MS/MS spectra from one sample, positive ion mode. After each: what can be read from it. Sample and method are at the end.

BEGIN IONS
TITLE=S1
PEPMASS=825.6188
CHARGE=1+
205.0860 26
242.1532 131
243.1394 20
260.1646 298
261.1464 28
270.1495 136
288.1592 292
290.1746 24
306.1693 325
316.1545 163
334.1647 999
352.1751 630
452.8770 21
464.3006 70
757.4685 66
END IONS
Unassigned. Retention 6.4 min.

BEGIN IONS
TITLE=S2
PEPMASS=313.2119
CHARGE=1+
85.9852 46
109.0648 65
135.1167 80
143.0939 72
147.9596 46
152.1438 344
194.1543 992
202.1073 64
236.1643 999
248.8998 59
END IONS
Formula C16H28N2O4 ([M+H]+), rings plus double bonds: 4. No structure assigned. Retention 4.1 min.
Peaks:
- 236.1643 C14H22NO2+ loss of C2H7NO2
- 202.1073 C9H16NO4+
- 194.1543 C12H20NO+
- 152.1438 C10H18N+
- 135.1167 C10H15+
- 109.0648 C7H9O+

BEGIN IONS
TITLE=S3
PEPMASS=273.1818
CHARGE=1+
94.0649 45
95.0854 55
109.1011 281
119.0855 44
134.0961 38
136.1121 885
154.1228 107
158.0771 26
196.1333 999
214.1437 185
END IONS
C13H25N2O4+; most likely C13H21NO4 as [M+NH4]+. No structure assigned. Estimated probability 0.97. Retention 3.9 min.
Peaks:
- 214.1437 C11H20NO3+ loss of C2H5NO
- 196.1333 C11H18NO2+ loss of C2H7NO2
- 154.1228 C9H16NO+
- 136.1121 C9H14N+
- 119.0855 C9H11+
- 109.1011 C8H13+
- 95.0854 C7H11+
- 94.0649 C6H8N+

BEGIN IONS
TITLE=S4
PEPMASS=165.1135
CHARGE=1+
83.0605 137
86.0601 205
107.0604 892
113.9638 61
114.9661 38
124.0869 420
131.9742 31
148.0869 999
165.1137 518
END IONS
Composition C8H13N4+; not identified further. Estimated probability 1.00. Retention 7.7 min.
Peaks:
- 165.1137 precursor
- 148.0869 C8H10N3+ loss of NH3
- 124.0869 C6H10N3+ loss of C2H3N
- 107.0604 C6H7N2+ loss of C2H6N2
- 83.0605 C4H7N2+ loss of C4H6N2

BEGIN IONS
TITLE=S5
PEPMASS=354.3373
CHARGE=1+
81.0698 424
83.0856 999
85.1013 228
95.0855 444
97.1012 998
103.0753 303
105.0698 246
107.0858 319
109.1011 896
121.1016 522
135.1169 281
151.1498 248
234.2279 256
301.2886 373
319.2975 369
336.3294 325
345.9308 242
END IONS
Composition C22H44NO2+; not identified further. Estimated probability 0.98. Retention 5.7 min.
Peaks:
- 301.2886 C22H37+ loss of 2 H2O + NH3
- 135.1169 C10H15+
- 121.1016 C9H13+
- 109.1011 C8H13+
- 107.0858 C8H11+
- 105.0698 C8H9+
- 103.0753 C5H11O2+
- 97.1012 C7H13+
- 95.0855 C7H11+
- 85.1013 C6H13+
- 83.0856 C6H11+
- 81.0698 C6H9+

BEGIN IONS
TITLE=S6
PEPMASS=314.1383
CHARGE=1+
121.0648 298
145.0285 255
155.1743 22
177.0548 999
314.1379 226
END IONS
Composition C18H20NO4+; not identified further. Class: Phenols. Estimated probability 1.00. Retention 3.2 min.
Peaks:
- 314.1379 precursor
- 177.0548 C10H9O3+
- 145.0285 C9H5O2+
- 121.0648 C8H9O+

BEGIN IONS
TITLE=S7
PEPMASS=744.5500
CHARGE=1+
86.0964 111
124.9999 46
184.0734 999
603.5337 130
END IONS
Composition C41H79NO8P+; not identified further. Class: Glycerophospholipids. Estimated probability 0.99. Retention 5.2 min.
Peaks:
- 603.5337 C39H71O4+
- 184.0734 C5H15NO4P+
- 124.9999 C2H6O4P+
- 86.0964 C5H12N+

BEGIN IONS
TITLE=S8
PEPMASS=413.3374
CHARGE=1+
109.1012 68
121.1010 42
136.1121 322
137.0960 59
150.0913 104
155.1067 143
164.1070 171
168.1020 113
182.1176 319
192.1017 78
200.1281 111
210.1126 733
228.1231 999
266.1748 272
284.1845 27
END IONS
Tentative composition C23H45N2O4+. Estimated probability 0.78. Retention 5.7 min.
Peaks:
- 228.1231 C11H18NO4+
- 210.1126 C11H16NO3+
- 200.1281 C10H18NO3+
- 192.1017 C11H14NO2+
- 182.1176 C10H16NO2+
- 168.1020 C9H14NO2+
- 164.1070 C10H14NO+
- 155.1067 C9H15O2+
- 150.0913 C9H12NO+
- 137.0960 C9H13O+
- 136.1121 C9H14N+
- 121.1010 C9H13+
- 109.1012 C8H13+

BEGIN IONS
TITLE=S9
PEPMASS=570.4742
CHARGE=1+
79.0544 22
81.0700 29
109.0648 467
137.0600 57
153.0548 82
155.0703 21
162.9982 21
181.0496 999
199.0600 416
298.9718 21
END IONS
C33H64NO6+; most likely C33H60O6 as [M+NH4]+. No structure assigned. Estimated probability 0.91. Retention 6.9 min.
Peaks:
- 199.0600 C9H11O5+
- 181.0496 C9H9O4+
- 153.0548 C8H9O3+
- 137.0600 C8H9O2+
- 109.0648 C7H9O+
Chance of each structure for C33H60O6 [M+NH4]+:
- tris(2-ethylhexyl) cyclohexane-1,2,4-tricarboxylate, CCCCC(CC)COC(=O)C1CCC(C(=O)OCC(CC)CCCC)C(C(=O)OCC(CC)CCCC)C1 0.19
- tris(2-ethylhexyl) cyclohexane-1,2,3-tricarboxylate, CCCCC(CC)COC(=O)C1CCCC(C(=O)OCC(CC)CCCC)C1C(=O)OCC(CC)CCCC 0.05
- tris(2-ethylhexyl) cyclohexane-1,3,5-tricarboxylate, CCCCC(CC)COC(=O)C1CC(C(=O)OCC(CC)CCCC)CC(C(=O)OCC(CC)CCCC)C1 0.05
- tris(6-methylheptyl) cyclohexane-1,2,4-tricarboxylate, CC(C)CCCCCOC(=O)C1CCC(C(=O)OCCCCCC(C)C)C(C(=O)OCCCCCC(C)C)C1 0.04
- trioctyl cyclohexane-1,2,4-tricarboxylate, CCCCCCCCOC(=O)C1CCC(C(=O)OCCCCCCCC)C(C(=O)OCCCCCCCC)C1 0.04
- none of these 0.63

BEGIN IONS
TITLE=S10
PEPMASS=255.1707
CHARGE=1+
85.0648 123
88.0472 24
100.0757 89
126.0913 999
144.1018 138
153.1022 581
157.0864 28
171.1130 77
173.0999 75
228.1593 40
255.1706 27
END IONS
C13H23N2O3+ fits the precursor and fragments; [M+H]+ of C13H22N2O3. Structure not assigned. Retention 3.6 min.
Peaks:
- 255.1706 precursor
- 171.1130 C8H15N2O2+ loss of C5H8O
- 153.1022 C8H13N2O+
- 144.1018 C7H14NO2+
- 126.0913 C7H12NO+
- 100.0757 C5H10NO+
- 85.0648 C5H9O+

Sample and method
Source: Zea mays
Acquired on: Q-Exactive
Preparation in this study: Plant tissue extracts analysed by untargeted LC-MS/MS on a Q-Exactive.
This injection: material: root; treatment: uninoculated control; time: time point T4
Project: Corn Time Laps II
Tags: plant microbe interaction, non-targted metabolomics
